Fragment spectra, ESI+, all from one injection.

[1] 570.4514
100.112(100) [C6H14N+]
105.070(6) [C8H9+]
470.363(59) [C30H48NO3+]
570.451(18) [C36H60NO4+ precursor]
Tentative composition C36H60NO4+. tR 8.2 min.

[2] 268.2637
55.055(13) [C4H7+]
56.050(2) [C3H6N+]
57.070(6) [C4H9+]
69.070(17) [C5H9+]
70.065(4) [C4H8N+]
71.086(4) [C5H11+]
81.070(6) [C6H9+]
83.086(11) [C6H11+]
86.060(3) [C4H8NO+]
93.070(1) [C7H9+]
95.085(7) [C7H11+]
96.081(3) [C6H10N+]
97.101(6) [C7H13+]
98.096(2) [C6H12N+]
100.076(2) [C5H10NO+]
109.101(3) [C8H13+]
110.097(2) [C7H12N+]
112.112(2) [C7H14N+]
124.112(2) [C8H14N+]
168.175(2) [C11H22N+]
250.253(12) [C17H32N+ loss of H2O]
268.263(100) [C17H34NO+ precursor]
Composition C17H34NO+; not identified further. This ion alone may not settle the call. tR 8.2 min.

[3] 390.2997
81.070(2) [C6H9+]
121.065(17) [C8H9O+]
138.091(5) [C8H12NO+]
218.190(2)
262.216(2)
328.299(2)
344.293(2)
354.277(3)
372.289(35) [C24H38NO2+ loss of H2O]
390.299(100) [C24H40NO3+ precursor]
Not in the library, but it fragments like 3-hydroxytetradecanoyl tyramine (CCCCCCCCCCCC(O)CC(=O)NCCc1ccc(O)cc1) offset by +26.0157 = +C2H2. Formula C24H39NO3, [M+H]+. Suggests C2H2 more (two carbons and a double bond). The scaffold is a hypothesis. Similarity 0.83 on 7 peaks. tR 8.3 min.

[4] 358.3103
69.070(8) [C5H9+]
69.956(4)
83.086(6) [C6H11+]
95.085(5) [C7H11+]
97.101(4) [C7H13+]
98.002(4)
105.070(100) [C8H9+]
105.873(5)
109.056(5)
121.101(4)
122.096(72) [C8H12N+]
124.908(4)
148.076(8) [C9H10NO+]
217.829(4)
243.979(5)
358.309(76) [C24H40NO+ precursor]
C24H40NO+; most likely C24H39NO as [M+H]+. No structure assigned. tR 8.4 min.

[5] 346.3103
57.070(7) [C4H9+]
71.086(5) [C5H11+]
95.086(5) [C7H11+]
105.070(100) [C8H9+]
122.096(85) [C8H12N+]
346.310(92) [C23H40NO+ precursor]
C23H40NO+; most likely C23H39NO as [M+H]+. No structure assigned. tR 8.4 min.
Ranked candidates for C23H39NO [M+H]+: N-(2-phenylethyl)pentadecanamide, CCCCCCCCCCCCCCC(=O)NCCc1ccccc1 (0.05); none of these (0.95)

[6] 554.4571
81.070(9) [C6H9+]
84.081(7) [C5H10N+]
95.085(17) [C7H11+]
96.081(8) [C6H10N+]
98.096(9) [C6H12N+]
100.112(21) [C6H14N+]
105.070(9) [C8H9+]
107.085(7) [C8H11+]
109.101(11) [C8H13+]
119.085(12) [C9H11+]
121.101(7)
145.101(8) [C11H13+]
147.117(8) [C11H15+]
161.132(10) [C12H17+]
179.142(7) [C12H19O+]
185.132(9) [C14H17+]
187.148(8) [C14H19+]
196.170(26) [C12H22NO+]
436.354(9)
454.368(14) [C30H48NO2+]
536.445(16) [C36H58NO2+ loss of H2O]
554.457(100) [C36H60NO3+ precursor]
Tentative composition C36H60NO3+. tR 8.5 min.

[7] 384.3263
55.055(4) [C4H7+]
67.055(5) [C5H7+]
69.070(8) [C5H9+]
81.070(8) [C6H9+]
83.086(6) [C6H11+]
86.097(6) [C5H12N+]
95.086(8) [C7H11+]
105.070(100) [C8H9+]
109.101(6) [C8H13+]
122.096(73) [C8H12N+]
148.076(6) [C9H10NO+]
384.326(26) [C26H42NO+ precursor]
C26H42NO+; most likely C26H41NO as [M+H]+. No structure assigned. Class: Fatty Acyls. tR 8.5 min.

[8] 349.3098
55.055(9) [C4H7+]
67.055(63) [C5H7+]
69.070(12) [C5H9+]
71.086(37)
81.070(98) [C6H9+]
93.070(13) [C7H9+]
95.086(100) [C7H11+]
107.086(8) [C8H11+]
109.101(54) [C8H13+]
121.101(18)
123.117(33) [C9H15+]
131.086(9) [C10H11+]
135.117(13) [C10H15+]
137.133(21) [C10H17+]
151.148(9) [C11H19+]
161.133(8) [C12H17+]
173.133(14) [C13H17+]
187.148(9) [C14H19+]
243.211(13)
261.220(19) [C18H29O+ loss of C5H12O]
279.232(14)
349.313(14) [C23H41O2+ precursor]
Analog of FA 18:3 ethyl ester; mass difference +42.0470, +C3H6. That gives C23H40O2 ([M+H]+). Likely change: C3H6 more (longer chain). Treat the relationship as a lead only. tR 8.5 min.

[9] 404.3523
121.065(100) [C8H9O+]
138.091(31) [C8H12NO+]
404.353(16) [C26H46NO2+ precursor]
C26H46NO2+; most likely C26H45NO2 as [M+H]+. No structure assigned. Class: Phenols. tR 8.6 min.

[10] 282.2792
55.055(5) [C4H7+]
57.070(8) [C4H9+]
67.055(5) [C5H7+]
69.070(14) [C5H9+]
71.086(7) [C5H11+]
81.070(9) [C6H9+]
83.086(13) [C6H11+]
85.101(4) [C6H13+]
93.070(4) [C7H9+]
95.086(10) [C7H11+]
97.101(8) [C7H13+]
100.112(10) [C6H14N+]
109.101(6) [C8H13+]
121.101(4)
123.117(4) [C9H15+]
135.116(5) [C10H15+]
149.133(4) [C11H17+]
182.190(12) [C12H24N+]
247.241(6) [C18H31+ loss of H2O + NH3]
264.269(6) [C18H34N+ loss of H2O]
265.252(4) [C18H33O+ loss of NH3]
282.279(100) [C18H36NO+ precursor]
C18H36NO+; most likely C18H35NO as [M+H]+. No structure assigned. tR 8.6 min.

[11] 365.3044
67.055(28) [C5H7+]
69.070(22) [C5H9+]
71.086(39) [C5H11+]
79.054(13) [C6H7+]
81.070(36) [C6H9+]
91.054(15) [C7H7+]
93.070(32) [C7H9+]
95.049(14) [C6H7O+]
95.085(27) [C7H11+]
99.080(20) [C6H11O+]
105.070(22) [C8H9+]
107.085(32) [C8H11+]
109.101(13) [C8H13+]
121.102(29)
133.101(20) [C10H13+]
135.117(23) [C10H15+]
147.117(13) [C11H15+]
151.112(46) [C10H15O+]
161.132(23) [C12H17+]
163.112(13) [C11H15O+]
179.143(46) [C12H19O+]
277.216(100) [C18H29O2+ loss of C5H12O]
Tentative composition C23H41O3+. tR 8.7 min.

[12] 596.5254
55.055(8) [C4H7+]
60.045(100) [C2H6NO+]
67.054(10) [C5H7+]
69.070(8) [C5H9+]
81.070(25) [C6H9+]
83.086(9) [C6H11+]
93.070(10) [C7H9+]
95.085(22) [C7H11+]
97.101(7) [C7H13+]
107.085(8) [C8H11+]
109.101(10) [C8H13+]
119.086(8) [C9H11+]
121.101(8)
133.101(8) [C10H13+]
262.253(45) [C18H32N+]
263.237(9) [C18H31O+]
280.263(41) [C18H34NO+]
298.274(37) [C18H36NO2+]
316.285(18) [C18H38NO3+]
542.494(8) [C36H64NO2+ loss of 3 H2O]
560.503(60) [C36H66NO3+ loss of 2 H2O]
578.511(14)
Composition C36H70NO5+; not identified further. tR 8.7 min.

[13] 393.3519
67.055(11) [C5H7+]
69.070(20) [C5H9+]
81.070(38) [C6H9+]
83.086(15) [C6H11+]
93.070(11) [C7H9+]
95.085(23) [C7H11+]
97.101(15) [C7H13+]
107.085(16) [C8H11+]
109.101(20) [C8H13+]
119.085(12) [C9H11+]
121.101(17)
131.085(10) [C10H11+]
133.101(14) [C10H13+]
145.101(28) [C11H13+]
147.117(20) [C11H15+]
157.101(28) [C12H13+]
159.117(27) [C12H15+]
161.132(14) [C12H17+]
171.116(11) [C13H15+]
173.132(15) [C13H17+]
185.133(13) [C14H17+]
393.352(100) [C29H45+ precursor]
Tentative composition C29H45+. tR 8.8 min.

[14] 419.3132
62.078(4)
81.070(8) [C6H9+]
93.070(6) [C7H9+]
139.073(15) [C6H12NaO2+]
265.734(5)
284.169(5)
303.230(100) [C18H32NaO2+]
415.039(6)
419.315(20) [C24H44NaO4+ precursor]
C24H44NaO4+; most likely C24H44O4 as [M+Na]+. No structure assigned. Class: Fatty Acyls. tR 8.8 min.
Ranked candidates for C24H44O4 [M+Na]+: 8-hexanoyloxyoctadec-9-enoic acid, CCCCCCCCC=CC(CCCCCCC(=O)O)OC(=O)CCCCC (0.30); 12-hexanoyloxyoctadec-9-enoic acid, CCCCCCC(CC=CCCCCCCCC(=O)O)OC(=O)CCCCC (0.15); CCCCCCCC(CC1OC(=O)C1CCCCCC)OC(=O)CCC(C)C (0.03); none of these (0.52)

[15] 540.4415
55.055(4) [C4H7+]
81.070(6) [C6H9+]
100.112(100) [C6H14N+]
152.107(4) [C9H14NO+]
175.148(5) [C13H19+]
187.148(5) [C14H19+]
262.252(31) [C18H32N+]
264.268(9) [C18H34N+]
280.264(5) [C18H34NO+]
440.352(82) [C29H46NO2+]
441.356(5)
451.216(4)
540.443(17) [C35H58NO3+ precursor]
Tentative composition C35H58NO3+. tR 8.8 min.

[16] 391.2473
95.085(17) [C7H11+]
97.065(14) [C6H9O+]
107.085(16) [C8H11+]
111.080(14) [C7H11O+]
121.101(11)
135.044(11) [C8H7O2+]
137.132(18) [C10H17+]
147.117(14) [C11H15+]
165.127(100) [C11H17O+]
183.138(19) [C11H19O2+]
189.127(14) [C13H17O+]
207.137(19) [C13H19O2+]
211.096(18) [C11H15O4+]
217.123(25) [C14H17O2+]
221.117(19) [C13H17O3+]
225.149(11) [C13H21O3+]
249.149(11) [C15H21O3+]
269.154(20)
277.142(16)
287.164(45) [C18H23O3+]
355.227(28) [C23H31O3+ loss of 2 H2O]
373.237(36) [C23H33O4+ loss of H2O]
Tentative composition C23H35O5+. tR 8.9 min.

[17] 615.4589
195.099(22) [C9H16NaO3+]
235.131(23) [C12H20NaO3+]
303.230(7) [C18H32NaO2+]
317.209(4) [C18H30NaO3+]
319.225(23) [C18H32NaO3+]
333.203(15) [C18H30NaO4+]
335.219(100) [C18H32NaO4+]
615.458(76) [C36H64NaO6+ precursor]
C36H64NaO6+; most likely C36H64O6 as [M+Na]+. No structure assigned. tR 9.2 min.

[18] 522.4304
81.873(6)
95.085(9) [C7H11+]
96.081(11) [C6H10N+]
100.112(47) [C6H14N+]
110.096(17) [C7H12N+]
119.086(12) [C9H11+]
136.112(9) [C9H14N+]
145.101(9) [C11H13+]
159.117(11) [C12H15+]
161.132(12) [C12H17+]
187.148(16) [C14H19+]
201.817(7)
334.934(8)
422.342(93) [C29H44NO+]
522.430(100) [C35H56NO2+ precursor]
Tentative composition C35H56NO2+. tR 9.4 min.

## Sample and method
Source given for the study: environmental samples
MS platform: Q Exactive
Method: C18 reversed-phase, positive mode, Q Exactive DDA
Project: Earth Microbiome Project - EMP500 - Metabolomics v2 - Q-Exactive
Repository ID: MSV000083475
